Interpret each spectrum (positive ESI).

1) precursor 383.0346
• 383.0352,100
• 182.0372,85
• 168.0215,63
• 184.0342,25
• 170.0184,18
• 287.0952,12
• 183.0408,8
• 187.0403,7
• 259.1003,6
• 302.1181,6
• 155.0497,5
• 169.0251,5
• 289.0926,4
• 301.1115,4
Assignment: No confident match or formula. Elutes at 1422 s.

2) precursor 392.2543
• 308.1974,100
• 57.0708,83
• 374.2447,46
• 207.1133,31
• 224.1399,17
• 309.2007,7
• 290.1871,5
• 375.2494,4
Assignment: Ion C21H34N3O4+, likely [M+H]+ of C21H33N3O4; structure open. Elutes at 1422 s.
Chance of each structure for C21H33N3O4 [M+H]+: CC(C)(C)C(=O)Nc1cc(NC(=O)C(C)(C)C)c(O)c(NC(=O)C(C)(C)C)c1 (in silico): 0.19 | not listed: 0.81
Annotated peaks: 374.2447 = C21H32N3O3+ loss of H2O | 308.1974 = C16H26N3O3+ loss of C5H8O | 290.1871 = C16H24N3O2+ | 224.1399 = C11H18N3O2+ | 207.1133 = C11H15N2O2+ | 57.0708 = C4H9+

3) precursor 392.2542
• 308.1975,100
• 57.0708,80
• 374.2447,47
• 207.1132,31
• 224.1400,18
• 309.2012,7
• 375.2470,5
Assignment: Ion C21H34N3O4+, likely [M+H]+ of C21H33N3O4; structure open. Elutes at 1423 s.
Chance of each structure for C21H33N3O4 [M+H]+: CC(C)(C)C(=O)Nc1cc(NC(=O)C(C)(C)C)c(O)c(NC(=O)C(C)(C)C)c1 (in silico): 0.19 | not listed: 0.81
Annotated peaks: 374.2447 = C21H32N3O3+ loss of H2O | 308.1975 = C16H26N3O3+ loss of C5H8O | 224.1400 = C11H18N3O2+ | 207.1132 = C11H15N2O2+ | 57.0708 = C4H9+

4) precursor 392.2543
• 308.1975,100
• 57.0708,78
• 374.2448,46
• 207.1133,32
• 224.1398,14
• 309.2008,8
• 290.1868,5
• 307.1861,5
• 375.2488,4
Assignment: Ion C21H34N3O4+, likely [M+H]+ of C21H33N3O4; structure open. Elutes at 1424 s.
Chance of each structure for C21H33N3O4 [M+H]+: CC(C)(C)C(=O)Nc1cc(NC(=O)C(C)(C)C)c(O)c(NC(=O)C(C)(C)C)c1 (in silico): 0.19 | not listed: 0.81
Annotated peaks: 374.2448 = C21H32N3O3+ loss of H2O | 308.1975 = C16H26N3O3+ loss of C5H8O | 290.1868 = C16H24N3O2+ | 224.1398 = C11H18N3O2+ | 207.1133 = C11H15N2O2+ | 57.0708 = C4H9+

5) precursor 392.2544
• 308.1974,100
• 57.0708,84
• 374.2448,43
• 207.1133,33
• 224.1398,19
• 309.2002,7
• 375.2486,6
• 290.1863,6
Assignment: Ion C21H34N3O4+, likely [M+H]+ of C21H33N3O4; structure open. Elutes at 1424 s.
Chance of each structure for C21H33N3O4 [M+H]+: CC(C)(C)C(=O)Nc1cc(NC(=O)C(C)(C)C)c(O)c(NC(=O)C(C)(C)C)c1 (in silico): 0.19 | not listed: 0.81
Annotated peaks: 374.2448 = C21H32N3O3+ loss of H2O | 308.1974 = C16H26N3O3+ loss of C5H8O | 224.1398 = C11H18N3O2+ | 207.1133 = C11H15N2O2+ | 57.0708 = C4H9+

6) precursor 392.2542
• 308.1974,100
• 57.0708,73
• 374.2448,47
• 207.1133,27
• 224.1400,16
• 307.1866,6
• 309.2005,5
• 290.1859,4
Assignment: Ion C21H34N3O4+, likely [M+H]+ of C21H33N3O4; structure open. Elutes at 1425 s.
Chance of each structure for C21H33N3O4 [M+H]+: CC(C)(C)C(=O)Nc1cc(NC(=O)C(C)(C)C)c(O)c(NC(=O)C(C)(C)C)c1 (in silico): 0.19 | not listed: 0.81
Annotated peaks: 374.2448 = C21H32N3O3+ loss of H2O | 308.1974 = C16H26N3O3+ loss of C5H8O | 224.1400 = C11H18N3O2+ | 207.1133 = C11H15N2O2+ | 57.0708 = C4H9+

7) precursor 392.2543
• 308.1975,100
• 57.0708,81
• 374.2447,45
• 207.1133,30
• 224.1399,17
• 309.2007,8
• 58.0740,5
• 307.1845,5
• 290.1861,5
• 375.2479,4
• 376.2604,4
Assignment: Ion C21H34N3O4+, likely [M+H]+ of C21H33N3O4; structure open. Elutes at 1426 s.
Chance of each structure for C21H33N3O4 [M+H]+: CC(C)(C)C(=O)Nc1cc(NC(=O)C(C)(C)C)c(O)c(NC(=O)C(C)(C)C)c1 (in silico): 0.19 | not listed: 0.81
Annotated peaks: 374.2447 = C21H32N3O3+ loss of H2O | 308.1975 = C16H26N3O3+ loss of C5H8O | 224.1399 = C11H18N3O2+ | 207.1133 = C11H15N2O2+ | 57.0708 = C4H9+

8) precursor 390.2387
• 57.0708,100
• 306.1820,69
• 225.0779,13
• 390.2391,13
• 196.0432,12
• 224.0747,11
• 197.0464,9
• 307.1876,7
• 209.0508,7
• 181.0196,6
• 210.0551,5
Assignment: Not annotated. Elutes at 1426 s.

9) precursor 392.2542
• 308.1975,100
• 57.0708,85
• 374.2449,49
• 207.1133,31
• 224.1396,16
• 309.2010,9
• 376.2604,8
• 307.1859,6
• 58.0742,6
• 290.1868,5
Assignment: Ion C21H34N3O4+, likely [M+H]+ of C21H33N3O4; structure open. Elutes at 1426 s.
Chance of each structure for C21H33N3O4 [M+H]+: CC(C)(C)C(=O)Nc1cc(NC(=O)C(C)(C)C)c(O)c(NC(=O)C(C)(C)C)c1 (in silico): 0.19 | not listed: 0.81
Annotated peaks: 374.2449 = C21H32N3O3+ loss of H2O | 308.1975 = C16H26N3O3+ loss of C5H8O | 290.1868 = C16H24N3O2+ | 224.1396 = C11H18N3O2+ | 207.1133 = C11H15N2O2+ | 57.0708 = C4H9+

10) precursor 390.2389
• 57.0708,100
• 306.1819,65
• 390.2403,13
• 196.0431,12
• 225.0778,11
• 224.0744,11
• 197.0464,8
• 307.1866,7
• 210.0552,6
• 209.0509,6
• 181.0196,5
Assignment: Not annotated. Elutes at 1427 s.

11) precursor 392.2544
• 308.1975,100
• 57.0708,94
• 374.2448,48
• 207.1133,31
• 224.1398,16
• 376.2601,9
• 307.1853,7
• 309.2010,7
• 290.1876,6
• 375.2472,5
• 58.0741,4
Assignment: Ion C21H34N3O4+, likely [M+H]+ of C21H33N3O4; structure open. Elutes at 1427 s.
Chance of each structure for C21H33N3O4 [M+H]+: CC(C)(C)C(=O)Nc1cc(NC(=O)C(C)(C)C)c(O)c(NC(=O)C(C)(C)C)c1 (in silico): 0.19 | not listed: 0.81
Annotated peaks: 374.2448 = C21H32N3O3+ loss of H2O | 308.1975 = C16H26N3O3+ loss of C5H8O | 290.1876 = C16H24N3O2+ | 224.1398 = C11H18N3O2+ | 207.1133 = C11H15N2O2+ | 57.0708 = C4H9+

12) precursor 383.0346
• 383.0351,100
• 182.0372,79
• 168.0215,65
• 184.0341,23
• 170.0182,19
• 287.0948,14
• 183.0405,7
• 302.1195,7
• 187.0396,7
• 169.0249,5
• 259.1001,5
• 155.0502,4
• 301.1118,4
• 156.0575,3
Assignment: No confident match or formula. Elutes at 1427 s.

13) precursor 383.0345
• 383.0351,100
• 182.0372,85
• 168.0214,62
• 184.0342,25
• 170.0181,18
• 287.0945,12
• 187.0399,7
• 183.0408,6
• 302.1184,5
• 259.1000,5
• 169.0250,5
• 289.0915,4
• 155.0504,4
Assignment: Unknown. Elutes at 1428 s.

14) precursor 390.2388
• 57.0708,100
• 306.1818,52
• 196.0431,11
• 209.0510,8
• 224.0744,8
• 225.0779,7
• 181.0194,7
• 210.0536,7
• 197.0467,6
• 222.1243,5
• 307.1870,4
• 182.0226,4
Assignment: No annotation. Elutes at 1428 s.

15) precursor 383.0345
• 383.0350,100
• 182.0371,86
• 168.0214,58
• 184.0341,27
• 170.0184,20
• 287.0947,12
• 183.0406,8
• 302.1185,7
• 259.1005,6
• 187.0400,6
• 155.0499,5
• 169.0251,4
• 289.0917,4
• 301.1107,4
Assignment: No confident match or formula. Elutes at 1430 s.

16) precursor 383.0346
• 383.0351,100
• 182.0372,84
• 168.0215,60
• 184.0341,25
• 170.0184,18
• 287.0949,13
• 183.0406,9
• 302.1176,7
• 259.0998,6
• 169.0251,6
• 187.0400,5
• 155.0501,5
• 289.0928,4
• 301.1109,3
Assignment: Unassigned. Elutes at 1435 s.

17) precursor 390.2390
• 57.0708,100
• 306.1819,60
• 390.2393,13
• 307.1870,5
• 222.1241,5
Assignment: Ion C21H32N3O4+; neutral C21H31N3O4, RDBE 8; structure open. Elutes at 1443 s.
Annotated peaks: 390.2393 = C21H32N3O4+ precursor | 306.1819 = C16H24N3O3+ loss of C5H8O | 222.1241 = C11H16N3O2+ | 57.0708 = C4H9+

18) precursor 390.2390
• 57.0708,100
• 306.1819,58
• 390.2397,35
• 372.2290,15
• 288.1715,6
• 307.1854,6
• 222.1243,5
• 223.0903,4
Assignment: Formula C21H31N3O4 ([M+H]+), rings plus double bonds: 8. No structure assigned. Elutes at 1445 s.
Annotated peaks: 390.2397 = C21H32N3O4+ precursor | 372.2290 = C21H30N3O3+ loss of H2O | 306.1819 = C16H24N3O3+ loss of C5H8O | 288.1715 = C16H22N3O2+ | 222.1243 = C11H16N3O2+ | 57.0708 = C4H9+

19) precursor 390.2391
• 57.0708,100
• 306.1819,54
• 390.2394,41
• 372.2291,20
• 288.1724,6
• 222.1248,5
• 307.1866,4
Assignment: Formula C21H31N3O4 ([M+H]+), rings plus double bonds: 8. No structure assigned. Elutes at 1446 s.
Annotated peaks: 390.2394 = C21H32N3O4+ precursor | 372.2291 = C21H30N3O3+ loss of H2O | 306.1819 = C16H24N3O3+ loss of C5H8O | 288.1724 = C16H22N3O2+ | 222.1248 = C11H16N3O2+ | 57.0708 = C4H9+

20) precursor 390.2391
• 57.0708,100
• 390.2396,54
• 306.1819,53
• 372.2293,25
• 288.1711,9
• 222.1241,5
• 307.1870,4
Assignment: Formula only (level 4): C21H31N3O4, [M+H]+. Elutes at 1447 s.
Annotated peaks: 390.2396 = C21H32N3O4+ precursor | 372.2293 = C21H30N3O3+ loss of H2O | 306.1819 = C16H24N3O3+ loss of C5H8O | 288.1711 = C16H22N3O2+ | 222.1241 = C11H16N3O2+ | 57.0708 = C4H9+

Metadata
Source given for the study: environmental samples
Method: hydroxyl derivatization
Title: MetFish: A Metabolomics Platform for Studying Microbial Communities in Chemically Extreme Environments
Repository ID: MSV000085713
